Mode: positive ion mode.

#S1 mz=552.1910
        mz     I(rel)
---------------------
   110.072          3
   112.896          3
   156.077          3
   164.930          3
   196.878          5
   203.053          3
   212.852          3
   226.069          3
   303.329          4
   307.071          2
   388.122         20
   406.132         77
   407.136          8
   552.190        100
Ion C20H35NNaO15+, likely [M+Na]+ of C20H35NO15; structure open. Class: Organooxygen compounds. RT = 1.4 min.
Possible structures for C20H35NO15 [M+Na]+ (probability): Glycan Le-X Trisaccharide, CC(=O)NC1C(O)OC(CO)C(OC2OC(CO)C(O)C(O)C2O)C1OC1OC(C)C(O)C(O)C1O (6%); CC(=O)NC(C=O)C(OC1OC(CO)C(O)C(O)C1O)C(OC1OC(C)C(O)C(O)C1O)C(O)CO (4%); something else (90%)
Peak assignments: 203.053 = C6H12NaO6+; 388.122 = C14H23NNaO10+; 406.132 = C14H25NNaO11+; 552.190 = precursor

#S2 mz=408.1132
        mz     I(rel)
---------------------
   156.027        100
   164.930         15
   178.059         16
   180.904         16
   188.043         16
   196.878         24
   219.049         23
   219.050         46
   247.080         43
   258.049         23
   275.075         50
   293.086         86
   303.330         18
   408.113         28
Ion C14H19N5NaO8+, likely [M+Na]+ of C14H19N5O8; structure open. Class: Polypeptides. RT = 1.5 min.
Possible structures for C14H19N5O8 [M+Na]+ (probability): NC(CC(=O)O)C(=O)NC(Cc1cnc[nH]1)C(=O)NC(CC(=O)O)C(=O)O (50%); something else (50%)
Peak assignments: 156.027 = C4H7NNaO4+; 178.059 = C6H9N3NaO2+; 188.043 = C7H7N3NaO2+; 219.049 = C6H12NaO7+; 293.086 = C10H14N4NaO5+; 408.113 = precursor

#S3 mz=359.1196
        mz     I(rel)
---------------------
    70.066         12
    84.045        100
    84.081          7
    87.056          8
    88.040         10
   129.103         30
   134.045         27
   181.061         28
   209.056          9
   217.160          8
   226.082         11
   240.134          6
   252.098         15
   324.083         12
Ion C13H19N4O8+, likely [M+H]+ of C13H18N4O8; structure open. RT = 1.7 min.
Possible structures for C13H18N4O8 [M+H]+ (probability): NC(=O)CC(NC(=O)C1CCC(=O)N1)C(=O)NC(CC(=O)O)C(=O)O (in silico) (21%); something else (79%)
Peak assignments: 70.066 = C4H8N+; 84.045 = C4H6NO+; 84.081 = C5H10N+; 87.056 = C3H7N2O+; 88.040 = C3H6NO2+; 129.103 = C6H13N2O+; 134.045 = C4H8NO4+; 181.061 = C8H9N2O3+; 209.056 = C9H9N2O4+; 226.082 = C9H12N3O4+; 240.134 = C11H18N3O3+; 252.098 = C11H14N3O4+; 324.083 = C13H14N3O7+ (H2O + NH3 lost)

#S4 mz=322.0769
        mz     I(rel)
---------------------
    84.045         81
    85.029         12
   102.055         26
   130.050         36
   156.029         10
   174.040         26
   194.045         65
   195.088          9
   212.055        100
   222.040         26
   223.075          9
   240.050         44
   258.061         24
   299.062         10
Ion C11H16NO10+, likely [M+H]+ of C11H15NO10; structure open. Class: Carboxylic acids and derivatives. RT = 1.8 min.
Possible structures for C11H15NO10 [M+H]+ (probability): O=C(O)CCC(NC(=O)CC(O)(CC(=O)O)C(=O)O)C(=O)O (30%); O=C(O)CCC(NC(=O)C(O)(CC(=O)O)CC(=O)O)C(=O)O (23%); NC(CCC(=O)O)C(=O)OC(CC(=O)O)(CC(=O)O)C(=O)O (5%); something else (42%)
Peak assignments: 84.045 = C4H6NO+; 85.029 = C4H5O2+; 102.055 = C4H8NO2+; 130.050 = C5H8NO3+; 156.029 = C6H6NO4+; 174.040 = C6H8NO5+; 194.045 = C9H8NO4+; 212.055 = C9H10NO5+; 222.040 = C10H8NO5+; 240.050 = C10H10NO6+ (CH6O4 lost); 258.061 = C10H12NO7+ (CH2O2 + H2O lost)

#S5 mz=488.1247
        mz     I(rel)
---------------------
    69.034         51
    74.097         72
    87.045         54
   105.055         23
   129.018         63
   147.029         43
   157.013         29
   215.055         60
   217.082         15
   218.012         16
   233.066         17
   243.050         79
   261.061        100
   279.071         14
The ion is C16H26NO16+. Class: Carboxylic acids and derivatives. RT = 2.1 min.
Peak assignments: 69.034 = C4H5O+; 87.045 = C4H7O2+; 105.055 = C4H9O3+; 129.018 = C5H5O4+; 147.029 = C5H7O5+; 157.013 = C6H5O5+; 215.055 = C9H11O6+; 233.066 = C9H13O7+; 243.050 = C10H11O7+; 261.061 = C10H13O8+; 279.071 = C10H15O9+

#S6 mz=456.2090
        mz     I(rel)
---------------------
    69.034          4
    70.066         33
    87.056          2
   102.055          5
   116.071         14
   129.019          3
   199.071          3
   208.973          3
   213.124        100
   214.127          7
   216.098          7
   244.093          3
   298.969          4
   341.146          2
Ion C19H30N5O8+, likely [M+H]+ of C19H29N5O8; structure open. RT = 2.2 min.
Peak assignments: 70.066 = C4H8N+; 102.055 = C4H8NO2+; 116.071 = C5H10NO2+; 213.124 = C10H17N2O3+; 216.098 = C8H14N3O4+

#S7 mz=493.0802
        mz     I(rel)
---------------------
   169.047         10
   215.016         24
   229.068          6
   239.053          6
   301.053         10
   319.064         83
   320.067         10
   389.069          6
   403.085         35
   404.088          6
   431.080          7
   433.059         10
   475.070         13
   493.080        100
Ion C16H22NaO16+, likely [M+Na]+ of C16H22O16; structure open. Class: Carboxylic acids and derivatives. RT = 2.2 min.
Possible structures for C16H22O16 [M+Na]+ (probability): O=C(O)CC(O)(CC(=O)OCC(O)C(O)COC(=O)CC(O)(CC(=O)O)C(=O)O)C(=O)O (in silico) (18%); O=C(O)CC(O)(CC(=O)OCC(O)C(CO)OC(=O)CC(O)(CC(=O)O)C(=O)O)C(=O)O (in silico) (3%); something else (79%)
Peak assignments: 169.047 = C6H10NaO4+; 215.016 = C6H8NaO7+; 229.068 = C8H14NaO6+; 239.053 = C9H12NaO6+; 301.053 = C10H14NaO9+; 319.064 = C10H16NaO10+; 389.069 = C13H18NaO12+; 403.085 = C14H20NaO12+ (C2H2O4 lost); 431.080 = C15H20NaO13+ (CH2O3 lost); 433.059 = C14H18NaO14+ (C2H4O2 lost); 475.070 = C16H20NaO15+ (H2O lost); 493.080 = precursor

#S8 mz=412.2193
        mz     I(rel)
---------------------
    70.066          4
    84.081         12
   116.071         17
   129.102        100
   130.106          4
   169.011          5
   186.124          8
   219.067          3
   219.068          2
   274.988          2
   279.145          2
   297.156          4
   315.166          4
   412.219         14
Ion C18H30N5O6+, likely [M+H]+ of C18H29N5O6; structure open. Class: Polypeptides. RT = 2.2 min.
Possible structures for C18H29N5O6 [M+H]+ (probability): NCCCCC(NC(=O)CNC(=O)C1CCC(=O)N1)C(=O)N1CCCC1C(=O)O (in silico) (14%); something else (86%)
Peak assignments: 84.081 = C5H10N+; 116.071 = C5H10NO2+; 129.102 = C6H13N2O+; 186.124 = C8H16N3O2+; 297.156 = C13H21N4O4+; 412.219 = precursor

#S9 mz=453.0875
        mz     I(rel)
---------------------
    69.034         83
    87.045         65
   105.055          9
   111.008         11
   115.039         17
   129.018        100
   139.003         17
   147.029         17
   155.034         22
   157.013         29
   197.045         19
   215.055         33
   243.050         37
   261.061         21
Ion C16H21O15+, likely [M+H]+ of C16H20O15; structure open. RT = 2.3 min.
Peak assignments: 69.034 = C4H5O+; 87.045 = C4H7O2+; 105.055 = C4H9O3+; 111.008 = C5H3O3+; 115.039 = C5H7O3+; 129.018 = C5H5O4+; 147.029 = C5H7O5+; 155.034 = C7H7O4+; 157.013 = C6H5O5+; 197.045 = C9H9O5+; 215.055 = C9H11O6+; 243.050 = C10H11O7+; 261.061 = C10H13O8+

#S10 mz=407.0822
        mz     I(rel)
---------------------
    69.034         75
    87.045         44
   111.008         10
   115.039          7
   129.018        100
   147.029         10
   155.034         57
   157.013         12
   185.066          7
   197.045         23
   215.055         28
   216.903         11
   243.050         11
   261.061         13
Ion formula probably C15H19O13+. RT = 2.4 min.
Peak assignments: 69.034 = C4H5O+; 87.045 = C4H7O2+; 111.008 = C5H3O3+; 115.039 = C5H7O3+; 129.018 = C5H5O4+; 147.029 = C5H7O5+; 155.034 = C7H7O4+; 157.013 = C6H5O5+; 185.066 = C5H13O7+; 197.045 = C9H9O5+; 215.055 = C9H11O6+; 243.050 = C10H11O7+; 261.061 = C10H13O8+

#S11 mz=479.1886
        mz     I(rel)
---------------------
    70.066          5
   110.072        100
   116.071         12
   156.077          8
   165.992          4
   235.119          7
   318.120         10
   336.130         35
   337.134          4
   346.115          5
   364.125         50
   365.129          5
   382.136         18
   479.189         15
Ion C20H27N6O8+, likely [M+H]+ of C20H26N6O8; structure open. Class: Polypeptides. RT = 2.4 min.
Possible structures for C20H26N6O8 [M+H]+ (probability): O=C(O)CC(NC(=O)C1CCC(=O)N1)C(=O)NC(Cc1cnc[nH]1)C(=O)N1CCCC1C(=O)O (in silico) (13%); something else (87%)
Peak assignments: 70.066 = C4H8N+; 110.072 = C5H8N3+; 116.071 = C5H10NO2+; 156.077 = C6H10N3O2+; 336.130 = C14H18N5O5+; 346.115 = C15H16N5O5+; 364.125 = C15H18N5O6+; 382.136 = C15H20N5O7+ (C5H7NO lost); 479.189 = precursor

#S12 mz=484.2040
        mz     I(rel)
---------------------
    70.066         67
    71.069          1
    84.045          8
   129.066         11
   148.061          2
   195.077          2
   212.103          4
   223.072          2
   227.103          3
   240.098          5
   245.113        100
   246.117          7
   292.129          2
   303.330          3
Ion C20H30N5O9+, likely [M+H]+ of C20H29N5O9; structure open. Class: Polypeptides. RT = 2.5 min.
Possible structures for C20H29N5O9 [M+H]+ (probability): NC(=O)CCC(NC(=O)C1CCC(=O)N1)C(=O)N1CCCC1C(=O)NC(CCC(=O)O)C(=O)O (in silico) (19%); something else (81%)
Peak assignments: 70.066 = C4H8N+; 84.045 = C4H6NO+; 129.066 = C5H9N2O2+; 240.098 = C10H14N3O4+; 245.113 = C10H17N2O5+

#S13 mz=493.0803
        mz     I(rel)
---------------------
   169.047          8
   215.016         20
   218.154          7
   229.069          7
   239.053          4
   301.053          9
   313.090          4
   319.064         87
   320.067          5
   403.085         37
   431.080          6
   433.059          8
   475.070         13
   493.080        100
Ion C16H22NaO16+, likely [M+Na]+ of C16H22O16; structure open. Class: Carboxylic acids and derivatives. RT = 2.6 min.
Possible structures for C16H22O16 [M+Na]+ (probability): O=C(O)CC(O)(CC(=O)OCC(O)C(O)COC(=O)CC(O)(CC(=O)O)C(=O)O)C(=O)O (in silico) (18%); O=C(O)CC(O)(CC(=O)OCC(O)C(CO)OC(=O)CC(O)(CC(=O)O)C(=O)O)C(=O)O (in silico) (3%); something else (79%)
Peak assignments: 169.047 = C6H10NaO4+; 215.016 = C6H8NaO7+; 229.069 = C8H14NaO6+; 239.053 = C9H12NaO6+; 301.053 = C10H14NaO9+; 313.090 = C12H18NaO8+; 319.064 = C10H16NaO10+; 403.085 = C14H20NaO12+ (C2H2O4 lost); 431.080 = C15H20NaO13+ (CH2O3 lost); 433.059 = C14H18NaO14+ (C2H4O2 lost); 475.070 = C16H20NaO15+ (H2O lost); 493.080 = precursor

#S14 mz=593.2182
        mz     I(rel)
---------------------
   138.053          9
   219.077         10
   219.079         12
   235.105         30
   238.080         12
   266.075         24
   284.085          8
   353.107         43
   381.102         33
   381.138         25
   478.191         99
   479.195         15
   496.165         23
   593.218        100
Ion C23H34N6NaO11+, likely [M+Na]+ of C23H34N6O11; structure open. Class: Polypeptides. RT = 2.6 min.
Possible structures for C23H34N6O11 [M+Na]+ (probability): NC(=O)CC(NC(=O)C(N)CC(=O)O)C(=O)NC(CCC(=O)O)C(=O)N1CCCC1C(=O)N1CCCC1C(=O)O (in silico) (16%); something else (84%)
Peak assignments: 138.053 = C5H9NNaO2+; 219.077 = C11H11N2O3+; 219.079 = C14H12NaO+; 478.191 = C19H29N5NaO8+; 496.165 = C18H27N5NaO10+ (C5H7NO lost); 593.218 = precursor

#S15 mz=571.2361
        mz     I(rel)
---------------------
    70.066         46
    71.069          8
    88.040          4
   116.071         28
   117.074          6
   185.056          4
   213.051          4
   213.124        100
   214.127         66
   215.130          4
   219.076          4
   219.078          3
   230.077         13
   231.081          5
The ion is C23H35N6O11+. Class: Polypeptides. RT = 2.7 min.
Peak assignments: 70.066 = C4H8N+; 116.071 = C5H10NO2+; 213.051 = C8H9N2O5+; 213.124 = C10H17N2O3+; 230.077 = C8H12N3O5+

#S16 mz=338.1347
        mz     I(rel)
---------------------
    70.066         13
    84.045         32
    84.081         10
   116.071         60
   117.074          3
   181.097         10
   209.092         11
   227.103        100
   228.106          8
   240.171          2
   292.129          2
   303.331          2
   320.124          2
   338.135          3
The ion is C15H20N3O6+. RT = 2.8 min.
Peak assignments: 70.066 = C4H8N+; 84.045 = C4H6NO+; 84.081 = C5H10N+; 116.071 = C5H10NO2+; 181.097 = C9H13N2O2+; 209.092 = C10H13N2O3+; 227.103 = C10H15N2O4+; 338.135 = precursor

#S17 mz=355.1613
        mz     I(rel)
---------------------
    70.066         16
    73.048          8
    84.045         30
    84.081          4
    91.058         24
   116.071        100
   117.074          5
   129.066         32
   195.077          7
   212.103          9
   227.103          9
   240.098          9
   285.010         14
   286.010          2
Ion C15H23N4O6+, likely [M+H]+ of C15H22N4O6; structure open. RT = 2.9 min.
Possible structures for C15H22N4O6 [M+H]+ (probability): NC(=O)CCC(NC(=O)C1CCC(=O)N1)C(=O)N1CCCC1C(=O)O (in silico) (11%); something else (89%)
Peak assignments: 70.066 = C4H8N+; 84.045 = C4H6NO+; 84.081 = C5H10N+; 116.071 = C5H10NO2+; 129.066 = C5H9N2O2+; 195.077 = C9H11N2O3+; 212.103 = C9H14N3O3+; 227.103 = C10H15N2O4+; 240.098 = C10H14N3O4+

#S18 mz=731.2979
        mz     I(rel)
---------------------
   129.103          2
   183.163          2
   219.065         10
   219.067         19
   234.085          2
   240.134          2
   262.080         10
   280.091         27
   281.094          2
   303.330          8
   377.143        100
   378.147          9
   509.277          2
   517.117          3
Ion C30H44N8NaO12+, likely [2M+Na]+ of C15H22N4O6; structure open. Another ion of the same compound would help confirm this. RT = 2.9 min.
Peak assignments: 219.067 = C13H7N4+

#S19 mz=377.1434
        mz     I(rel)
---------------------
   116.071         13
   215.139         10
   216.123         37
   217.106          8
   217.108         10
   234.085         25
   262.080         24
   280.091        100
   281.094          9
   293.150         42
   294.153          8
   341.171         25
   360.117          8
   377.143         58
Ion C15H22N4NaO6+, likely [M+Na]+ of C15H22N4O6; structure open. RT = 2.9 min.
Possible structures for C15H22N4O6 [M+Na]+ (probability): NC(=O)CCC(NC(=O)C1CCC(=O)N1)C(=O)N1CCCC1C(=O)O (in silico) (19%); something else (81%)
Peak assignments: 116.071 = C5H10NO2+; 215.139 = C10H19N2O3+; 216.123 = C10H18NO4+; 234.085 = C9H13N3NaO3+; 262.080 = C10H13N3NaO4+; 280.091 = C10H15N3NaO5+ (C5H7NO lost); 293.150 = C15H21N2O4+ (HN2NaO2 lost); 360.117 = C15H19N3NaO6+ (NH3 lost); 377.143 = precursor

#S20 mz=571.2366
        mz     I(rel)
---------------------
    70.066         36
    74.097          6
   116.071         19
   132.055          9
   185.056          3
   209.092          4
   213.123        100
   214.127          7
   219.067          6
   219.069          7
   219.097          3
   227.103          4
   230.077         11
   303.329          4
The ion is C23H35N6O11+. Class: Polypeptides. RT = 3.6 min.
Peak assignments: 70.066 = C4H8N+; 74.097 = C4H12N+; 116.071 = C5H10NO2+; 132.055 = C7H6N3+; 209.092 = C10H13N2O3+; 213.123 = C10H17N2O3+; 230.077 = C8H12N3O5+

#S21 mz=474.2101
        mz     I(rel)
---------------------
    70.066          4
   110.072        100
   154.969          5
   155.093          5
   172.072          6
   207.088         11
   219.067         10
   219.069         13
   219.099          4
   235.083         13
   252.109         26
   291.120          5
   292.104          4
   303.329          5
Ion C21H28N7O6+, likely [M+H]+ of C21H27N7O6; structure open. Class: Polypeptides. RT = 4.1 min.
Possible structures for C21H27N7O6 [M+H]+ (probability): NC(=O)CC(NC(=O)C(N)Cc1cnc[nH]1)C(=O)NCC(=O)NC(Cc1ccccc1)C(=O)O (in silico) (10%); something else (90%)
Peak assignments: 70.066 = C4H8N+; 110.072 = C5H8N3+; 155.093 = C6H11N4O+; 172.072 = C6H10N3O3+; 219.069 = C15H9NO+•; 235.083 = C10H11N4O3+; 252.109 = C10H14N5O3+; 291.120 = C12H15N6O3+; 292.104 = C12H14N5O4+

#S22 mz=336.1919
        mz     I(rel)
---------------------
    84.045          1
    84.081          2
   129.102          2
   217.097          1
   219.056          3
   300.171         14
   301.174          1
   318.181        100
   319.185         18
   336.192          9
Ion C17H26N3O4+, likely [M+H]+ of C17H25N3O4; structure open. RT = 4.4 min.
Peak assignments: 300.171 = C17H22N3O2+ (2 H2O lost); 318.181 = C17H24N3O3+ (H2O lost); 336.192 = precursor

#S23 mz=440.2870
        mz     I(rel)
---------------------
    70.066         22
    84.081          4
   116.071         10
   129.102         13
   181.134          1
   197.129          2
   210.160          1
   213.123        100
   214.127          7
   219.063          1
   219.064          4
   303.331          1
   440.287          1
Ion C21H38N5O5+, likely [M+H]+ of C21H37N5O5; structure open. Class: Polypeptides. RT = 4.8 min.
Possible structures for C21H37N5O5 [M+H]+ (probability): CC(C)C(NC(=O)C(N)CCCCN)C(=O)N1CCCC1C(=O)N1CCCC1C(=O)O (in silico) (16%); something else (84%)
Peak assignments: 70.066 = C4H8N+; 116.071 = C5H10NO2+; 129.102 = C6H13N2O+; 213.123 = C10H17N2O3+; 440.287 = precursor

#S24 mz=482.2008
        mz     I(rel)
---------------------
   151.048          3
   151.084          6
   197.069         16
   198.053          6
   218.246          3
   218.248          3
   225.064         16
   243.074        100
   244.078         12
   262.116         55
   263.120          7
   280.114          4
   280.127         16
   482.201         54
Ion C22H29N5NaO6+, likely [M+Na]+ of C22H29N5O6; structure open. Class: Carboxylic acids and derivatives. RT = 5.6 min.
Possible structures for C22H29N5O6 [M+Na]+ (probability): NCCCCC(NC(=O)C1CCC(=O)N1)C(=O)NC(Cc1c[nH]c2ccc(O)cc12)C(=O)O (in silico) (22%); something else (78%)
Peak assignments: 151.084 = C6H12N2NaO+; 197.069 = C10H10N2NaO+; 198.053 = C10H9NNaO2+; 482.201 = precursor

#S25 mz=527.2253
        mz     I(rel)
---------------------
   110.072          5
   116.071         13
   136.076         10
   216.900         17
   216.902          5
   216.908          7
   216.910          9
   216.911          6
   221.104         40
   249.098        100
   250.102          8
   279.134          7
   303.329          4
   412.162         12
Ion C25H31N6O7+, likely [M+H]+ of C25H30N6O7; structure open. Class: Polypeptides. RT = 6.2 min.
Possible structures for C25H30N6O7 [M+H]+ (probability): O=C1CCC(C(=O)NC(Cc2cnc[nH]2)C(=O)NC(Cc2ccc(O)cc2)C(=O)N2CCCC2C(=O)O)N1 (in silico) (21%); something else (79%)
Peak assignments: 110.072 = C5H8N3+; 116.071 = C5H10NO2+; 136.076 = C8H10NO+; 279.134 = C14H19N2O4+; 412.162 = C20H22N5O5+

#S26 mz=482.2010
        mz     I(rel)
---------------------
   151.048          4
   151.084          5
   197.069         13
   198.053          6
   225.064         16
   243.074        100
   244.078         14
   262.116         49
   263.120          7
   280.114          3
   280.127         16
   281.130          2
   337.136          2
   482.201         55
Ion C22H29N5NaO6+, likely [M+Na]+ of C22H29N5O6; structure open. Class: Carboxylic acids and derivatives. RT = 6.4 min.
Possible structures for C22H29N5O6 [M+Na]+ (probability): NCCCCC(NC(=O)C1CCC(=O)N1)C(=O)NC(Cc1c[nH]c2ccc(O)cc12)C(=O)O (in silico) (22%); something else (78%)
Peak assignments: 151.048 = C5H8N2NaO2+; 151.084 = C6H12N2NaO+; 197.069 = C10H10N2NaO+; 198.053 = C10H9NNaO2+; 482.201 = precursor

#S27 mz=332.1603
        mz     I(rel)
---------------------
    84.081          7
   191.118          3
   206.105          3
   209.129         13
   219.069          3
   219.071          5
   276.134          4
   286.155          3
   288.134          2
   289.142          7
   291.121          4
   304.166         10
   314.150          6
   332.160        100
Ion C17H22N3O4+, likely [M+H]+ of C17H21N3O4; structure open. RT = 6.5 min.
Peak assignments: 84.081 = C5H10N+; 191.118 = C11H15N2O+; 206.105 = C11H14N2O2+•; 209.129 = C11H17N2O2+; 219.069 = C15H9NO+•; 276.134 = C14H18N3O3+ (C3H4O lost); 286.155 = C16H20N3O2+ (CH2O2 lost); 288.134 = C15H18N3O3+ (C2H4O lost); 289.142 = C15H19N3O3+•; 291.121 = C14H17N3O4+•; 304.166 = C16H22N3O3+ (CO lost); 314.150 = C17H20N3O3+ (H2O lost); 332.160 = precursor

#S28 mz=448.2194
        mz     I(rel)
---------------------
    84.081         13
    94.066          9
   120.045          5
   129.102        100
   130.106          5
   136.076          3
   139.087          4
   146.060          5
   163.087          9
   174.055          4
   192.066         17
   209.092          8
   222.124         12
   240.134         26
Ion C21H30N5O6+, likely [M+H]+ of C21H29N5O6; structure open. RT = 6.6 min.
Possible structures for C21H29N5O6 [M+H]+ (probability): NCCCCC(NC(=O)C1CCC(=O)N1)C(=O)NC(CC(=O)c1ccccc1N)C(=O)O (in silico) (16%); something else (84%)
Peak assignments: 84.081 = C5H10N+; 94.066 = C6H8N+; 120.045 = C7H6NO+; 129.102 = C6H13N2O+; 146.060 = C9H8NO+; 163.087 = C9H11N2O+; 192.066 = C10H10NO3+; 209.092 = C10H13N2O3+; 222.124 = C11H16N3O2+; 240.134 = C11H18N3O3+

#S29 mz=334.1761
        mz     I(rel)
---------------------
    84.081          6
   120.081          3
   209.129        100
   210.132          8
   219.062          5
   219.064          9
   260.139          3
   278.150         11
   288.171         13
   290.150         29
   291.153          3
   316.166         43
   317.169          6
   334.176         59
Ion formula probably C17H24N3O4+. RT = 6.9 min.
Peak assignments: 84.081 = C5H10N+; 209.129 = C11H17N2O2+; 278.150 = C14H20N3O3+ (C3H4O lost); 288.171 = C16H22N3O2+ (CH2O2 lost); 290.150 = C15H20N3O3+ (C2H4O lost); 316.166 = C17H22N3O3+ (H2O lost); 334.176 = precursor

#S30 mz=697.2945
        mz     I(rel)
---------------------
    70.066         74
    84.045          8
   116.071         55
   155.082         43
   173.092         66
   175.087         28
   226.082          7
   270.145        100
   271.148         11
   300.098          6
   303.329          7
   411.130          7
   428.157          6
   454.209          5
Ion C32H41N8O10+, likely [M+H]+ of C32H40N8O10; structure open. Class: Polypeptides. RT = 7.3 min.
Possible structures for C32H40N8O10 [M+H]+ (probability): NC(=O)CC(NC(=O)C1CCC(=O)N1)C(=O)NC(Cc1c[nH]c2ccc(O)cc12)C(=O)N1CCCC1C(=O)NCC(=O)N1CCCC1C(=O)O (in silico) (10%); something else (90%)
Peak assignments: 70.066 = C4H8N+; 84.045 = C4H6NO+; 116.071 = C5H10NO2+; 155.082 = C7H11N2O2+; 173.092 = C7H13N2O3+; 175.087 = C10H11N2O+; 226.082 = C9H12N3O4+; 270.145 = C12H20N3O4+; 300.098 = C15H14N3O4+

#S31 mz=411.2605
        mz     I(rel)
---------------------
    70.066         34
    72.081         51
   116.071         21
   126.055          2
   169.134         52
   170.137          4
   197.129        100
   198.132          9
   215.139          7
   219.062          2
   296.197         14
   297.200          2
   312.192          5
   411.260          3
Ion C20H35N4O5+, likely [M+H]+ of C20H34N4O5; structure open. Class: Polypeptides. RT = 7.7 min.
Possible structures for C20H34N4O5 [M+H]+ (probability): CC(C)C(N)C(=O)N1CCCC1C(=O)NC(C(=O)N1CCCC1C(=O)O)C(C)C (in silico) (21%); Pro-Val-Val-Pro, CC(C)C(NC(=O)C1CCCN1)C(=O)NC(C(=O)N1CCCC1C(=O)O)C(C)C (4%); something else (75%)
Peak assignments: 70.066 = C4H8N+; 72.081 = C4H10N+; 116.071 = C5H10NO2+; 169.134 = C9H17N2O+; 197.129 = C10H17N2O2+; 215.139 = C10H19N2O3+; 296.197 = C15H26N3O3+; 312.192 = C15H26N3O4+ (C5H9NO lost); 411.260 = precursor

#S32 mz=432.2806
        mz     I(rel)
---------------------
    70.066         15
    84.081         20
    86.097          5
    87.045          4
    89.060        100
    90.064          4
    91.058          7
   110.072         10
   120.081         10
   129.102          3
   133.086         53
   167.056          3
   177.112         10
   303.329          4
The ion is C18H42NO10+. Class: Organooxygen compounds. RT = 7.9 min.
Peak assignments: 89.060 = C4H9O2+; 133.086 = C6H13O3+; 177.112 = C8H17O4+

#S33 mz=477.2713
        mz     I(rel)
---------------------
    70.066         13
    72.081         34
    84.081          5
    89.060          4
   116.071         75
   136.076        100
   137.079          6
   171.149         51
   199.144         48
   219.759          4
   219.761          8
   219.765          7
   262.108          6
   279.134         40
Ion C24H37N4O6+, likely [M+H]+ of C24H36N4O6; structure open. RT = 8.1 min.
Possible structures for C24H36N4O6 [M+H]+ (probability): CC(C)C(N)C(=O)NC(C(=O)NC(Cc1ccc(O)cc1)C(=O)N1CCCC1C(=O)O)C(C)C (in silico) (22%); something else (78%)
Peak assignments: 70.066 = C4H8N+; 72.081 = C4H10N+; 84.081 = C5H10N+; 116.071 = C5H10NO2+; 136.076 = C8H10NO+; 171.149 = C9H19N2O+; 199.144 = C10H19N2O2+; 262.108 = C14H16NO4+; 279.134 = C14H19N2O4+

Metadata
Species: Vipera
Instrument: Q Exactive HF
Preparation in this study: Venom samples analysed native or reduced with TCEP; top-down LC-MS/MS on Q Exactive HF.
Run details: material: venom; treatment: native (not reduced)
Title: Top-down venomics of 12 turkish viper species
